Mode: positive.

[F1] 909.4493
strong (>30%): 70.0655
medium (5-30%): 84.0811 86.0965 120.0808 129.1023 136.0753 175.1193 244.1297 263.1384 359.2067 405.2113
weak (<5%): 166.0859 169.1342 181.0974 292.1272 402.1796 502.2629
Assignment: Ion C46H62N8NaO10+, likely [M+Na]+ of C46H62N8O10; structure open. Another ion of the same compound would help confirm this. Confidence 0.90. RT 3.6 min.
Peak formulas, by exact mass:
- 70.0655 C4H8N+
- 84.0811 C5H10N+
- 86.0965 C5H12N+
- 120.0808 C8H10N+
- 129.1023 C6H13N2O+
- 136.0753 C8H10NO+
- 166.0859 C9H12NO2+
- 169.1342 C9H17N2O+
- 175.1193 C6H15N4O2+
- 181.0974 C9H13N2O2+
- 244.1297 C10H18N3O4+
- 292.1272 C12H19N3NaO4+
- 402.1796 C22H25N3NaO3+

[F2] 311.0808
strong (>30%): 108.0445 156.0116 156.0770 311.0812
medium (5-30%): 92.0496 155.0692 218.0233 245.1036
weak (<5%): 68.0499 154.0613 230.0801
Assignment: Sulfadimethoxine, C12H14N4O4S, [M+H]+, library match (level 2). SMILES COc1cc(NS(=O)(=O)c2ccc(N)cc2)nc(OC)n1 Could also be Sulfadoxine (COc1ncnc(NS(=O)(=O)c2ccc(N)cc2)c1OC). RT 3.7 min.
Peak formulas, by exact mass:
- 92.0496 C6H6N+
- 108.0445 C6H6NO+
- 154.0613 C6H8N3O2+
- 156.0116 C6H6NO2S+
- 156.0770 C6H10N3O2+
- 218.0233 C6H8N3O4S+ (C6H7N lost)
- 245.1036 C12H13N4O2+ (H2O2S lost)
- 311.0812 C12H15N4O4S+ (precursor)

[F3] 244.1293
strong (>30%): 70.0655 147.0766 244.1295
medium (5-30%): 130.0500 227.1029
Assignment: The ion is C10H18N3O4+. Likely class: Carboxylic acids and derivatives. Confidence 1.00. RT 3.7 min.
Peak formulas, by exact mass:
- 70.0655 C4H8N+
- 130.0500 C5H8NO3+
- 147.0766 C5H11N2O3+ (C5H7NO lost)
- 227.1029 C10H15N2O4+ (NH3 lost)
- 244.1295 C10H18N3O4+ (precursor)

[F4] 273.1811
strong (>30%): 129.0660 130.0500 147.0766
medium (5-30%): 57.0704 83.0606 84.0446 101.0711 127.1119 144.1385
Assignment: C13H24N2O4, [M+H]+, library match (level 2). SMILES CCCCCCCC(=O)NC(CCC(N)=O)C(=O)O. RT 3.7 min.
Peak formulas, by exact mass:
- 57.0704 C4H9+ from *CCCC
- 83.0606 C4H7N2+
- 84.0446 C4H6NO+
- 101.0711 C4H9N2O+
- 127.1119 C8H15O+ from *C(=O)CCCCCCC
- 129.0660 C5H9N2O2+
- 130.0500 C5H8NO3+ from *C(CCC(N)=O)C(=O)O
- 144.1385 C8H18NO+ from *NC(=O)CCCCCCC
- 147.0766 C5H11N2O3+ from *NC(CCC(N)=O)C(=O)O

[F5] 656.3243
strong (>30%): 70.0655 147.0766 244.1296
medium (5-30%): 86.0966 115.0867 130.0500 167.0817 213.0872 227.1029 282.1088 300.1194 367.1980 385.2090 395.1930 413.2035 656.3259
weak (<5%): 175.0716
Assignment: Ion C28H46N7O11+, likely [M+H]+ of C28H45N7O11; structure open. Confidence 0.99. RT 3.7 min.
Peak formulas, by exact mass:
- 70.0655 C4H8N+
- 86.0966 C5H12N+
- 115.0867 C5H11N2O+
- 130.0500 C5H8NO3+
- 147.0766 C5H11N2O3+
- 167.0817 C8H11N2O2+
- 175.0716 C6H11N2O4+
- 213.0872 C9H13N2O4+
- 227.1029 C10H15N2O4+
- 244.1296 C10H18N3O4+
- 282.1088 C12H16N3O5+
- 300.1194 C12H18N3O6+
- 367.1980 C17H27N4O5+
- 385.2090 C17H29N4O6+
- 395.1930 C18H27N4O6+
- 656.3259 C28H46N7O11+ (precursor)

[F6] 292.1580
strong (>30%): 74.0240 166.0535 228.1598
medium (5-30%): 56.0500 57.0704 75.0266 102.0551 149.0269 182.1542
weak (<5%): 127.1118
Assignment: Ion C13H26NO4S+, likely [M+H]+ of C13H25NO4S; structure open. Likely class: Carboxylic acids and derivatives. Confidence 0.99. RT 3.7 min.
Peak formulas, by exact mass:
- 56.0500 C3H6N+
- 57.0704 C4H9+
- 74.0240 C2H4NO2+
- 75.0266 C3H7S+
- 102.0551 C4H8NO2+
- 127.1118 C8H15O+
- 149.0269 C5H9O3S+
- 166.0535 C5H12NO3S+
- 182.1542 C11H20NO+
- 228.1598 C12H22NO3+ (CH4OS lost)
Possible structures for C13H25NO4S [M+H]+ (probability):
- 0.22 CCCCCCCC(=O)NC(CCS(C)=O)C(=O)O (in silico)
- 0.78 other

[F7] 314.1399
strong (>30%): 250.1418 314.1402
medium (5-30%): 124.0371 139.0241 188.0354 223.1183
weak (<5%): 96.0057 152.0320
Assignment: Ion C13H25NNaO4S+, likely [M+Na]+ of C13H25NO4S; structure open. Confidence 0.97. RT 3.8 min.
Peak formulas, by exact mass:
- 96.0057 C2H3NNaO2+
- 124.0371 C4H7NNaO2+
- 152.0320 C5H7NNaO3+
- 188.0354 C5H11NNaO3S+
- 250.1418 C12H21NNaO3+ (CH4OS lost)
- 314.1402 C13H25NNaO4S+ (precursor)
Possible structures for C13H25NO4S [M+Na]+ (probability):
- 0.17 CCCCCCCC(=O)NC(CCS(C)=O)C(=O)O (in silico)
- 0.83 other

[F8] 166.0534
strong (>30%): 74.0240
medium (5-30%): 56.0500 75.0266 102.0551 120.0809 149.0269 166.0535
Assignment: Putatively Methionine sulfoxide (C5H11NO3S, [M+H]+): C(CS(C)=O)C(N)C(=O)O Co-elutes with F6, which gives this ion as a fragment: possibly formed in the source. RT 3.8 min.
Peak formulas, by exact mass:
- 56.0500 C3H6N+
- 74.0240 C2H4NO2+ (C3H8OS lost)
- 102.0551 C4H8NO2+ from *CCC(N)C(=O)O
- 149.0269 C5H9O3S+ (NH3 lost)
- 166.0535 C5H12NO3S+ (precursor)

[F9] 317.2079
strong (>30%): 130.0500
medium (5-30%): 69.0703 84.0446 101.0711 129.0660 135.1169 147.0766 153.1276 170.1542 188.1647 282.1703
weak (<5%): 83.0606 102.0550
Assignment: Ion C15H29N2O5+, likely [M+H]+ of C15H28N2O5; structure open. Confidence 1.00. RT 3.9 min.
Peak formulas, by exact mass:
- 69.0703 C5H9+
- 83.0606 C4H7N2+
- 84.0446 C4H6NO+
- 101.0711 C4H9N2O+
- 102.0550 C4H8NO2+
- 129.0660 C5H9N2O2+
- 130.0500 C5H8NO3+
- 135.1169 C10H15+
- 147.0766 C5H11N2O3+
- 153.1276 C10H17O+
- 170.1542 C10H20NO+
- 188.1647 C10H22NO2+
- 282.1703 C15H24NO4+ (H2O + NH3 lost)
Possible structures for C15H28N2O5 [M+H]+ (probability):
- 0.12 3-hydroxydecanoyl glutamine, CCCCCCCC(O)CC(=O)NC(CCC(N)=O)C(=O)O (in silico)
- 0.03 NC(=O)CCC(NC(=O)CCCCCCCCCO)C(=O)O (in silico)
- 0.85 other

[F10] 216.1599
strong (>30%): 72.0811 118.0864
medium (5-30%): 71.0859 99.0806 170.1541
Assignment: Ion C11H22NO3+, likely [M+H]+ of C11H21NO3; structure open. Confidence 0.99. RT 4.0 min.
Peak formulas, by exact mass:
- 71.0859 C5H11+
- 72.0811 C4H10N+
- 99.0806 C6H11O+
- 118.0864 C5H12NO2+ (C6H10O lost)
- 170.1541 C10H20NO+ (CH2O2 lost)

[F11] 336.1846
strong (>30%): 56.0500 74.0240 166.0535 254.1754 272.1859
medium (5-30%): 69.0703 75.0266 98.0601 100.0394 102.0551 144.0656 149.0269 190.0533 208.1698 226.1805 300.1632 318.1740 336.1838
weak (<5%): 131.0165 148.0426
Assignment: Ion C15H30NO5S+, likely [M+H]+ of C15H29NO5S; structure open. Likely class: Carboxylic acids and derivatives. Confidence 0.98. RT 4.0 min.
Peak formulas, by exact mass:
- 56.0500 C3H6N+
- 69.0703 C5H9+
- 74.0240 C2H4NO2+
- 75.0266 C3H7S+
- 98.0601 C5H8NO+
- 100.0394 C4H6NO2+
- 102.0551 C4H8NO2+
- 131.0165 C5H7O2S+
- 144.0656 C6H10NO3+
- 148.0426 C5H10NO2S+
- 149.0269 C5H9O3S+
- 166.0535 C5H12NO3S+
- 190.0533 C7H12NO3S+
- 208.1698 C13H22NO+
- 226.1805 C13H24NO2+
- 254.1754 C14H24NO3+ (CH6O2S lost)
- 272.1859 C14H26NO4+ (CH4OS lost)
- 300.1632 C15H26NO3S+ (2 H2O lost)
- 318.1740 C15H28NO4S+ (H2O lost)
- 336.1838 C15H30NO5S+ (precursor)
Possible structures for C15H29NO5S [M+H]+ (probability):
- 0.21 CCCCCCCC(O)CC(=O)NC(CCS(C)=O)C(=O)O (in silico)
- 0.79 other

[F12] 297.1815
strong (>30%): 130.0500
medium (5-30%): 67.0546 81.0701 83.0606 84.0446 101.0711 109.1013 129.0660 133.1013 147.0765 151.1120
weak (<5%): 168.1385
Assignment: Ion C15H25N2O4+, likely [M+H]+ of C15H24N2O4; structure open. Confidence 0.74. RT 4.0 min.
Peak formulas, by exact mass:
- 67.0546 C5H7+
- 81.0701 C6H9+
- 83.0606 C4H7N2+
- 84.0446 C4H6NO+
- 101.0711 C4H9N2O+
- 109.1013 C8H13+
- 129.0660 C5H9N2O2+
- 130.0500 C5H8NO3+
- 133.1013 C10H13+
- 147.0765 C5H11N2O3+
- 151.1120 C10H15O+
- 168.1385 C10H18NO+

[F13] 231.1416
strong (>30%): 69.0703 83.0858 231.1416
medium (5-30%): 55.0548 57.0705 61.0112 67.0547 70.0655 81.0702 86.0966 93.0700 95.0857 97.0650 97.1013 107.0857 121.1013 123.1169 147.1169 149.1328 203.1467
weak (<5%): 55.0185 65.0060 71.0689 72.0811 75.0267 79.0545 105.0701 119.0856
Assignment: Level 4: C12H23O2S+. RT 4.0 min.
Peak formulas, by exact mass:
- 55.0185 C3H3O+
- 55.0548 C4H7+
- 57.0705 C4H9+
- 61.0112 C2H5S+
- 65.0060 CH5OS+
- 67.0547 C5H7+
- 69.0703 C5H9+
- 75.0267 C3H7S+
- 79.0545 C6H7+
- 81.0702 C6H9+
- 83.0858 C6H11+
- 93.0700 C7H9+
- 95.0857 C7H11+
- 97.0650 C6H9O+
- 97.1013 C7H13+
- 105.0701 C8H9+
- 107.0857 C8H11+
- 119.0856 C9H11+
- 121.1013 C9H13+
- 123.1169 C9H15+
- 147.1169 C11H15+ (CH8O2S lost)
- 149.1328 C11H17+ (CH6O2S lost)
- 203.1467 C11H23OS+ (CO lost)
- 231.1416 C12H23O2S+ (precursor)

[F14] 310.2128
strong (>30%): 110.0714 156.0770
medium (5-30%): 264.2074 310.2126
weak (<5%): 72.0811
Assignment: Neutral formula C16H27N3O3 ([M+H]+); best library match C10:0 N-Acyl Histidine, SMILES CCCCCCCCCC(=O)NC(Cc1c[nH]cn1)C(=O)O. RT 4.1 min.
Peak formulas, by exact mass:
- 110.0714 C5H8N3+ histidine immonium
- 156.0770 C6H10N3O2+ from *NC(Cc1c[nH]cn1)C(=O)O
- 264.2074 C15H26N3O+ (CH2O2 lost)
- 310.2126 C16H28N3O3+ (precursor)

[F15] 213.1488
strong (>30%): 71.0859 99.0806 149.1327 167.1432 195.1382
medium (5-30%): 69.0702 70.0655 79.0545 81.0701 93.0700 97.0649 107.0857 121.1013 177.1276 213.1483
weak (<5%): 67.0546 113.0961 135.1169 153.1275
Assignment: Precursor ion composition C12H21O3+; no structure assigned. RT 4.1 min.
Peak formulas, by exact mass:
- 67.0546 C5H7+
- 69.0702 C5H9+
- 71.0859 C5H11+
- 79.0545 C6H7+
- 81.0701 C6H9+
- 93.0700 C7H9+
- 97.0649 C6H9O+
- 99.0806 C6H11O+
- 107.0857 C8H11+
- 113.0961 C7H13O+
- 121.1013 C9H13+ (C3H8O3 lost)
- 135.1169 C10H15+ (C2H6O3 lost)
- 149.1327 C11H17+ (CH2O2 + H2O lost)
- 153.1275 C10H17O+ (C2H4O2 lost)
- 167.1432 C11H19O+ (CH2O2 lost)
- 177.1276 C12H17O+ (2 H2O lost)
- 195.1382 C12H19O2+ (H2O lost)
- 213.1483 C12H21O3+ (precursor)

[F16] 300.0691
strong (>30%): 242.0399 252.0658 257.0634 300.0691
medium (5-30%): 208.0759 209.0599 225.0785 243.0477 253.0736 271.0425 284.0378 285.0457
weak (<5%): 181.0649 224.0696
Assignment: The ion is C16H14NO3S+. Confidence 0.99. RT 4.1 min.
Peak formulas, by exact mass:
- 181.0649 C13H9O+
- 208.0759 C14H10NO+ (C2H4O2S lost)
- 209.0599 C14H9O2+ (C2H5NOS lost)
- 242.0399 C14H10O2S+•
- 243.0477 C14H11O2S+ (C2H3NO lost)
- 252.0658 C15H10NO3+ (CH4S lost)
- 253.0736 C15H11NO3+•
- 257.0634 C15H13O2S+ (HNCO lost)
- 271.0425 C15H11O3S+ (CH3N lost)
- 284.0378 C15H10NO3S+ (CH4 lost)
- 285.0457 C15H11NO3S+•
- 300.0691 C16H14NO3S+ (precursor)

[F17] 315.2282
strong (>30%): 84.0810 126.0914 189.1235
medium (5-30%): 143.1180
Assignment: Ion C16H31N2O4+, likely [M+H]+ of C16H30N2O4; structure open. Confidence 0.99. RT 4.1 min.
Peak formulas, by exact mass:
- 84.0810 C5H10N+
- 126.0914 C7H12NO+
- 143.1180 C7H15N2O+
- 189.1235 C8H17N2O3+
Possible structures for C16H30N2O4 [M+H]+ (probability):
- 0.20 CCCCCCCC(=O)NC(CCCCNC(C)=O)C(=O)O (in silico)
- 0.04 CCCCCCCC(=O)NCCCCC(NC(C)=O)C(=O)O (in silico)
- 0.76 other

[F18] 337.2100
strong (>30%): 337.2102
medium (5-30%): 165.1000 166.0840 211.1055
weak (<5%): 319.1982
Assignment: Ion C16H30N2NaO4+, likely [M+Na]+ of C16H30N2O4; structure open. Likely class: Carboxylic acids and derivatives. Confidence 0.99. RT 4.1 min.
Peak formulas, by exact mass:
- 165.1000 C7H14N2NaO+
- 166.0840 C7H13NNaO2+
- 211.1055 C8H16N2NaO3+
- 337.2102 C16H30N2NaO4+ (precursor)
Possible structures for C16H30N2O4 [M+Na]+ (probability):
- 0.21 CCCCCCCC(=O)NC(CCCCNC(C)=O)C(=O)O (in silico)
- 0.79 other

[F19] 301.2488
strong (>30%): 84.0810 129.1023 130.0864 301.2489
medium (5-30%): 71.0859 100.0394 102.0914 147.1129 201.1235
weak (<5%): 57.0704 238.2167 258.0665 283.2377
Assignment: Level 2: Lys-C10:0 | C16H32N2O3 | [M+H]+ | CCCCCCCCCC(=O)NC(CCCCN)C(=O)O Alternative with the same formula: C10:0 N-Acyl Lysine (CCCCCCCCCC(=O)NCCCCC(N)C(=O)O). RT 4.1 min.
Peak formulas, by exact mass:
- 57.0704 C4H9+
- 71.0859 C5H11+
- 84.0810 C5H10N+
- 102.0914 C5H12NO+
- 129.1023 C6H13N2O+
- 130.0864 C6H12NO2+
- 147.1129 C6H15N2O2+
- 238.2167 C15H28NO+ (CH5NO2 lost)
- 283.2377 C16H31N2O2+ (H2O lost)
- 301.2489 C16H33N2O3+ (precursor)

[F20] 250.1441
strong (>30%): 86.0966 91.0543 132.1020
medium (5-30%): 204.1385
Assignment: The ion is C14H20NO3+. Confidence 1.00. RT 4.1 min.
Peak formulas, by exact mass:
- 86.0966 C5H12N+
- 91.0543 C7H7+
- 132.1020 C6H14NO2+
- 204.1385 C13H18NO+ (CH2O2 lost)

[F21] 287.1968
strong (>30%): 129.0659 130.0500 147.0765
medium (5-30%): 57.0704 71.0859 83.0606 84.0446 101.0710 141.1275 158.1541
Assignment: Ion C14H27N2O4+, likely [M+H]+ of C14H26N2O4; structure open. Confidence 1.00. RT 4.2 min.
Peak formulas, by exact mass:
- 57.0704 C4H9+
- 71.0859 C5H11+
- 83.0606 C4H7N2+
- 84.0446 C4H6NO+
- 101.0710 C4H9N2O+
- 129.0659 C5H9N2O2+
- 130.0500 C5H8NO3+
- 141.1275 C9H17O+
- 147.0765 C5H11N2O3+
- 158.1541 C9H20NO+

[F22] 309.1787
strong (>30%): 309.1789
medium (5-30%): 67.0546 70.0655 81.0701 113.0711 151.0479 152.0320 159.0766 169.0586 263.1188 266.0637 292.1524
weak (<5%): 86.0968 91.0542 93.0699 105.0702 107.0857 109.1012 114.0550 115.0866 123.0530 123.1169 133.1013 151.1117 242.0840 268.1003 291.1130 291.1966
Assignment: Ion C14H26N2NaO4+, likely [M+Na]+ of C14H26N2O4; structure open. Confidence 0.98. RT 4.2 min.
Peak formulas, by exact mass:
- 67.0546 C5H7+
- 70.0655 C4H8N+
- 81.0701 C6H9+
- 86.0968 C5H12N+
- 91.0542 C7H7+
- 93.0699 C7H9+
- 105.0702 C8H9+
- 107.0857 C8H11+
- 109.1012 C8H13+
- 113.0711 C5H9N2O+
- 114.0550 C5H8NO2+
- 115.0866 C5H11N2O+
- 123.0530 C4H8N2NaO+
- 123.1169 C9H15+
- 133.1013 C10H13+
- 151.0479 C5H8N2NaO2+
- 151.1117 C10H15O+
- 152.0320 C5H7NNaO3+
- 159.0766 C6H11N2O3+
- 169.0586 C5H10N2NaO3+
- 292.1524 C14H23NNaO4+ (NH3 lost)
- 309.1789 C14H26N2NaO4+ (precursor)
Possible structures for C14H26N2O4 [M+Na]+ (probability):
- 0.11 5-amino-2-(nonanoylamino)-5-oxopentanoic acid, CCCCCCCCC(=O)NC(CCC(N)=O)C(=O)O (in silico)
- 0.04 CC(C)CCCCCC(=O)NC(CCC(N)=O)C(=O)O (in silico)
- 0.85 other

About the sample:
Source given for the study: Bacteria
Instrument: Q Exactive
Strain: JB182
Project: Cheese culture extracts 20190516
Repository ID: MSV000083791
